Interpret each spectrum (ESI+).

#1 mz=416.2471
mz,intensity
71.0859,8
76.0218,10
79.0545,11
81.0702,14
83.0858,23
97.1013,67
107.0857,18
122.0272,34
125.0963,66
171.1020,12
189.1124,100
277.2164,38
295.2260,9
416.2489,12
Ion C21H38NO5S+, likely [M+H]+ of C21H37NO5S; structure open. Confidence 0.71. Elutes at 9.6 min.
Candidates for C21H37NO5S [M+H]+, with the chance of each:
  CCCCCC=CC(CC(=O)CCCCCCCC(=O)O)SCC(N)C(=O)O (in silico) (0.15)
  not listed (0.85)
Fragment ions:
  71.0859 = C5H11+
  76.0218 = C2H6NS+
  79.0545 = C6H7+
  81.0702 = C6H9+
  83.0858 = C6H11+
  97.1013 = C7H13+
  107.0857 = C8H11+
  122.0272 = C3H8NO2S+
  125.0963 = C8H13O+
  171.1020 = C9H15O3+
  189.1124 = C9H17O4+
  277.2164 = C18H29O2+ (loss of C3H9NO3S)
  295.2260 = C18H31O3+ (loss of C3H7NO2S)
  416.2489 = C21H38NO5S+ precursor

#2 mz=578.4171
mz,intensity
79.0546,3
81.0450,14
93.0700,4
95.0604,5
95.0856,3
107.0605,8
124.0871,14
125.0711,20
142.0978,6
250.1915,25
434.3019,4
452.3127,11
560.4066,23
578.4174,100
Best ion formula, uncertain: C32H56N3O6+. Confidence 0.59. Elutes at 9.6 min.
Fragment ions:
  79.0546 = C6H7+
  81.0450 = C4H5N2+
  93.0700 = C7H9+
  95.0604 = C5H7N2+
  95.0856 = C7H11+
  107.0605 = C6H7N2+
  124.0871 = C6H10N3+
  125.0711 = C6H9N2O+
  142.0978 = C6H12N3O+
  250.1915 = C14H24N3O+
  434.3019 = C24H40N3O4+ (loss of C8H16O2)
  452.3127 = C24H42N3O5+ (loss of C8H14O)
  560.4066 = C32H54N3O5+ (loss of H2O)
  578.4174 = C32H56N3O6+ precursor

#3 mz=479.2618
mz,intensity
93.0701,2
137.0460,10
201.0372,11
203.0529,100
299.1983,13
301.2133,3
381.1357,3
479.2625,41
Ion C24H40NaO8+, likely [M+Na]+ of C24H40O8; structure open. Confidence 0.99. Elutes at 10.3 min.
Fragment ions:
  201.0372 = C6H10NaO6+
  203.0529 = C6H12NaO6+
  299.1983 = C18H28NaO2+ (loss of C6H12O6)
  479.2625 = C24H40NaO8+ precursor

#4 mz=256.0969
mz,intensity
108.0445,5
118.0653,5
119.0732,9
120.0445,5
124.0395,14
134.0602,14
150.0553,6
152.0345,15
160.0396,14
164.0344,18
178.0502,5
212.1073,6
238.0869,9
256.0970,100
Composition C15H14NO3+; not identified further. Confidence 1.00. Elutes at 10.1 min.
Fragment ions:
  108.0445 = C6H6NO+ (loss of C9H8O2)
  118.0653 = C8H8N+ (loss of C7H6O3)
  119.0732 = C8H9N+•
  120.0445 = C7H6NO+ (loss of C8H8O2)
  124.0395 = C6H6NO2+ (loss of C9H8O)
  134.0602 = C8H8NO+ (loss of C7H6O2)
  150.0553 = C8H8NO2+ (loss of C7H6O)
  152.0345 = C7H6NO3+ (loss of C8H8)
  160.0396 = C9H6NO2+ (loss of C6H8O)
  164.0344 = C8H6NO3+ (loss of C7H8)
  178.0502 = C9H8NO3+ (loss of C6H6)
  212.1073 = C14H14NO+ (loss of CO2)
  238.0869 = C15H12NO2+ (loss of H2O)
  256.0970 = C15H14NO3+ precursor

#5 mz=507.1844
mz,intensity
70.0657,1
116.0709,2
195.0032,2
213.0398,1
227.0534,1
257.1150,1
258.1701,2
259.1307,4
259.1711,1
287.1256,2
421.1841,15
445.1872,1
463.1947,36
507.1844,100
Ion C23H32NaO11+, likely [M+Na]+ of C23H32O11; structure open. Confidence 0.95. Elutes at 10.3 min.
Fragment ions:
  259.1307 = C14H20NaO3+
  287.1256 = C15H20NaO4+
  421.1841 = C20H30NaO8+ (loss of C3H2O3)
  463.1947 = C22H32NaO9+ (loss of CO2)
  507.1844 = C23H32NaO11+ precursor

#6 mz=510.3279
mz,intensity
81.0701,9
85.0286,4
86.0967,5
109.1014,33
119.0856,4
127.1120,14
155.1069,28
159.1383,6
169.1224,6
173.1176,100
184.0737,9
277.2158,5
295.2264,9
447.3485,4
Ion C24H48NO10+, likely [M+NH4]+ of C24H44O10; structure open. Confidence 0.97. Elutes at 10.1 min.
Fragment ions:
  81.0701 = C6H9+
  109.1014 = C8H13+
  127.1120 = C8H15O+
  155.1069 = C9H15O2+
  159.1383 = C9H19O2+
  169.1224 = C10H17O2+
  173.1176 = C9H17O3+
  277.2158 = C18H29O2+

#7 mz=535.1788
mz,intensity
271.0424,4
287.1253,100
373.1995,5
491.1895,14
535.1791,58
Ion C24H32NaO12+, likely [M+Na]+ of C24H32O12; structure open. Confidence 0.99. Elutes at 9.6 min.
Fragment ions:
  287.1253 = C15H20NaO4+
  373.1995 = C20H30NaO5+ (loss of C4H2O7)
  491.1895 = C23H32NaO10+ (loss of CO2)
  535.1791 = C24H32NaO12+ precursor

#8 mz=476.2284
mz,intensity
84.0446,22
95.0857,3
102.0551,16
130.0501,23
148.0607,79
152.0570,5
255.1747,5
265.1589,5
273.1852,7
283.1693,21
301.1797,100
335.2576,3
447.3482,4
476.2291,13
Composition C25H34NO8+; not identified further. Confidence 0.92. Elutes at 10.4 min.
Fragment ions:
  84.0446 = C4H6NO+
  102.0551 = C4H8NO2+
  130.0501 = C5H8NO3+
  148.0607 = C5H10NO4+
  255.1747 = C18H23O+
  265.1589 = C19H21O+
  273.1852 = C18H25O2+
  283.1693 = C19H23O2+ (loss of C6H11NO6)
  301.1797 = C19H25O3+ (loss of C6H9NO5)
  476.2291 = C25H34NO8+ precursor

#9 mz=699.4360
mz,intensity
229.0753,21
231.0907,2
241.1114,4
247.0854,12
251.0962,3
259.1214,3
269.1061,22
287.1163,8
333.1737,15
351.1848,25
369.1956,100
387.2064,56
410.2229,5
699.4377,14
Not annotated. Elutes at 9.9 min.

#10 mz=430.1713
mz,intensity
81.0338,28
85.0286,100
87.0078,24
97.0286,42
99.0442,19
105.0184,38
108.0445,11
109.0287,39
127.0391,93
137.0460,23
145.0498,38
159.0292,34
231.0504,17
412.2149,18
Ion C19H28NO10+, likely [M+NH4]+ of C19H24O10; structure open. Confidence 0.95. Elutes at 10.0 min.
Candidates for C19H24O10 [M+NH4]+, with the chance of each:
  C=CCc1ccc(OC2OC(COC(=O)CC(=O)O)C(O)C(O)C2O)c(OC)c1 (0.26)
  not listed (0.74)
Fragment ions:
  81.0338 = C5H5O+
  85.0286 = C4H5O2+
  87.0078 = C3H3O3+
  97.0286 = C5H5O2+
  99.0442 = C5H7O2+
  105.0184 = C3H5O4+
  109.0287 = C6H5O2+
  127.0391 = C6H7O3+
  145.0498 = C6H9O4+
  159.0292 = C6H7O5+
  231.0504 = C9H11O7+ (loss of C10H17NO3)

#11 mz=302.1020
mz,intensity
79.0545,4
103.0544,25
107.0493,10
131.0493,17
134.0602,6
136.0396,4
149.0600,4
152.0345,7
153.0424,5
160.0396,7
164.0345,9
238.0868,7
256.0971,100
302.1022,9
Ion C16H16NO5+, likely [M+H]+ of C16H15NO5; structure open. Class: Carboxylic acids and derivatives. Confidence 0.99. Elutes at 10.1 min.
Candidates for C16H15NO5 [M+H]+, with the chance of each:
  O=C(O)c1ccc(O)c(NC(Cc2ccccc2)C(=O)O)c1 (0.14)
  not listed (0.86)
Fragment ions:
  103.0544 = C8H7+ (loss of C8H9NO5)
  107.0493 = C7H7O+ (loss of C9H9NO4)
  131.0493 = C9H7O+ (loss of C7H9NO4)
  134.0602 = C8H8NO+ (loss of C8H8O4)
  136.0396 = C7H6NO2+ (loss of C9H10O3)
  149.0600 = C9H9O2+ (loss of C7H7NO3)
  152.0345 = C7H6NO3+ (loss of C9H10O2)
  160.0396 = C9H6NO2+ (loss of C7H10O3)
  164.0345 = C8H6NO3+ (loss of C8H10O2)
  238.0868 = C15H12NO2+ (loss of CH2O2 + H2O)
  256.0971 = C15H14NO3+ (loss of CH2O2)
  302.1022 = C16H16NO5+ precursor

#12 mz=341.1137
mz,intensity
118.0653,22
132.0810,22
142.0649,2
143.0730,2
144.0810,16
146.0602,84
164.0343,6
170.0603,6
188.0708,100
Ion C18H17N2O5+, likely [M+H]+ of C18H16N2O5; structure open. Class: Carboxylic acids and derivatives. Confidence 1.00. Elutes at 10.0 min.
Candidates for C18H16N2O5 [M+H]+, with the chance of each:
  O=C(O)c1ccc(O)c(NC(Cc2c[nH]c3ccccc23)C(=O)O)c1 (0.21)
  not listed (0.79)
Fragment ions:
  118.0653 = C8H8N+
  132.0810 = C9H10N+
  144.0810 = C10H10N+ (loss of C8H7NO5)
  146.0602 = C9H8NO+ (loss of C9H9NO4)
  164.0343 = C8H6NO3+ (loss of C10H11NO2)
  170.0603 = C11H8NO+ (loss of C7H9NO4)
  188.0708 = C11H10NO2+ (loss of C7H7NO3)

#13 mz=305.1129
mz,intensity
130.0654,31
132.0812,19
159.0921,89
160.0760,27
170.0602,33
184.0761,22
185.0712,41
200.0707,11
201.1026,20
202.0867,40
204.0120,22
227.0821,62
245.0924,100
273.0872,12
Ion C15H17N2O5+, likely [M+H]+ of C15H16N2O5; structure open. Class: Carboxylic acids and derivatives. Confidence 0.98. Elutes at 10.1 min.
Fragment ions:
  130.0654 = C9H8N+ (loss of C6H9NO5)
  132.0812 = C9H10N+ (loss of C6H7NO5)
  159.0921 = C10H11N2+ (loss of C5H6O5)
  160.0760 = C10H10NO+ (loss of C5H7NO4)
  170.0602 = C11H8NO+ (loss of C4H9NO4)
  184.0761 = C12H10NO+ (loss of C3H7NO4)
  185.0712 = C11H9N2O+ (loss of C4H8O4)
  200.0707 = C12H10NO2+ (loss of C3H7NO3)
  201.1026 = C12H13N2O+ (loss of C3H4O4)
  202.0867 = C12H12NO2+ (loss of C3H5NO3)
  227.0821 = C13H11N2O2+ (loss of C2H6O3)
  245.0924 = C13H13N2O3+ (loss of C2H4O2)
  273.0872 = C14H13N2O4+ (loss of CH4O)

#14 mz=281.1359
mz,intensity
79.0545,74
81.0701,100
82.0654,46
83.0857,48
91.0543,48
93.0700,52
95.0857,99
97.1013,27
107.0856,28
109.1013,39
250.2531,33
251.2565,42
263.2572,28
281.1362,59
Composition C13H22NaO5+; not identified further. Another ion of the same compound would help confirm this. Confidence 0.94. Elutes at 9.9 min.
Fragment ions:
  79.0545 = C6H7+
  81.0701 = C6H9+
  83.0857 = C6H11+ (loss of C7H11NaO5)
  91.0543 = C7H7+ (loss of C6H15NaO5)
  93.0700 = C7H9+ (loss of C6H13NaO5)
  95.0857 = C7H11+ (loss of C6H11NaO5)
  97.1013 = C7H13+ (loss of C6H9NaO5)
  107.0856 = C8H11+ (loss of C5H11NaO5)
  109.1013 = C8H13+ (loss of C5H9NaO5)
  281.1362 = C13H22NaO5+ precursor

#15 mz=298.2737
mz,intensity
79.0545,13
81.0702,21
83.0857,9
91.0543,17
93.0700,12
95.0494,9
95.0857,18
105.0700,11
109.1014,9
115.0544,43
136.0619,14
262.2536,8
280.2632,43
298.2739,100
Composition C18H36NO2+; not identified further. Confidence 0.98. Elutes at 9.7 min.
Fragment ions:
  79.0545 = C6H7+
  81.0702 = C6H9+
  83.0857 = C6H11+
  91.0543 = C7H7+
  93.0700 = C7H9+
  95.0494 = C6H7O+
  95.0857 = C7H11+
  105.0700 = C8H9+ (loss of C10H27NO2)
  109.1014 = C8H13+ (loss of C10H23NO2)
  262.2536 = C18H32N+ (loss of 2 H2O)
  280.2632 = C18H34NO+ (loss of H2O)
  298.2739 = C18H36NO2+ precursor

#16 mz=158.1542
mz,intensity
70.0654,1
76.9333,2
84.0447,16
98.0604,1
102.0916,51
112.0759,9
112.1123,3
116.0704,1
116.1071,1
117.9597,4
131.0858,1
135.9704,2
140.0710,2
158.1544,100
Ion C9H20NO+, likely [M+H]+ of C9H19NO; structure open. Confidence 0.95. Elutes at 10.7 min.
Fragment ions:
  102.0916 = C5H12NO+ (loss of C4H8)
  112.1123 = C7H14N+ (loss of C2H6O)
  158.1544 = C9H20NO+ precursor

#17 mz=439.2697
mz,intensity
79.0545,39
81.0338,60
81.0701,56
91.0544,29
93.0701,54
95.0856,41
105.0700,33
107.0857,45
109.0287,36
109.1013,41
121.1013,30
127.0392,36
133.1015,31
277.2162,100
Composition C24H39O7+; not identified further. Confidence 0.98. Elutes at 9.6 min.
Fragment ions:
  79.0545 = C6H7+
  81.0338 = C5H5O+
  81.0701 = C6H9+
  91.0544 = C7H7+
  93.0701 = C7H9+
  95.0856 = C7H11+
  105.0700 = C8H9+
  107.0857 = C8H11+
  109.0287 = C6H5O2+
  109.1013 = C8H13+
  121.1013 = C9H13+
  127.0392 = C6H7O3+
  133.1015 = C10H13+
  277.2162 = C18H29O2+ (loss of C6H10O5)

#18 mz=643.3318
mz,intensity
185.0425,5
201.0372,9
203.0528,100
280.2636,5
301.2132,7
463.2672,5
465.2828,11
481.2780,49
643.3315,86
Ion C30H52NaO13+, likely [M+Na]+ of C30H52O13; structure open. Confidence 0.97. Elutes at 9.8 min.
Candidates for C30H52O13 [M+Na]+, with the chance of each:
  CCCCCC=CCC=CCCCCCCCC(=O)OC1(OC2(CO)OC(CO)C(O)C2O)OC(CO)C(O)C(O)C1O (0.17)
  not listed (0.83)
Fragment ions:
  185.0425 = C6H10NaO5+
  201.0372 = C6H10NaO6+
  203.0528 = C6H12NaO6+
  301.2132 = C18H30NaO2+
  463.2672 = C24H40NaO7+ (loss of C6H12O6)
  465.2828 = C24H42NaO7+ (loss of C6H10O6)
  481.2780 = C24H42NaO8+ (loss of C6H10O5)
  643.3315 = C30H52NaO13+ precursor

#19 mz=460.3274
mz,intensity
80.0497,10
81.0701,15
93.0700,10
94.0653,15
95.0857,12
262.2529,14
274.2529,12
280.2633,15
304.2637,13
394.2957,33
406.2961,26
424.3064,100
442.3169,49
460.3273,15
Composition C24H46NO7+; not identified further. Confidence 0.96. Elutes at 9.6 min.
Fragment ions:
  80.0497 = C5H6N+
  81.0701 = C6H9+
  93.0700 = C7H9+
  94.0653 = C6H8N+
  95.0857 = C7H11+
  262.2529 = C18H32N+ (loss of C6H14O7)
  280.2633 = C18H34NO+ (loss of C6H12O6)
  394.2957 = C23H40NO4+ (loss of CH6O3)
  406.2961 = C24H40NO4+ (loss of 3 H2O)
  424.3064 = C24H42NO5+ (loss of 2 H2O)
  442.3169 = C24H44NO6+ (loss of H2O)
  460.3273 = C24H46NO7+ precursor

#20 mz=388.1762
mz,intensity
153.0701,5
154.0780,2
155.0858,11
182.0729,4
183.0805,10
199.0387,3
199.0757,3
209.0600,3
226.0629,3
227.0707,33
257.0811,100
Composition C21H26NO6+; not identified further. Confidence 0.99. Elutes at 10.6 min.
Fragment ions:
  153.0701 = C12H9+
  155.0858 = C12H11+
  183.0805 = C13H11O+
  227.0707 = C14H11O3+ (loss of C7H15NO3)
  257.0811 = C15H13O4+ (loss of C6H13NO2)

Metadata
Organism: Solanum lycopersicum
MS platform: Q Exactive
Study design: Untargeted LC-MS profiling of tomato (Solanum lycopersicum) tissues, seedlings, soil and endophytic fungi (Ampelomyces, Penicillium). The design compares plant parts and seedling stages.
Material: Endocarp
Extract: methanol-water (1:1)
Method: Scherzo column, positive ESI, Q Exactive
Project: Tomato Endophyte Positive Mode
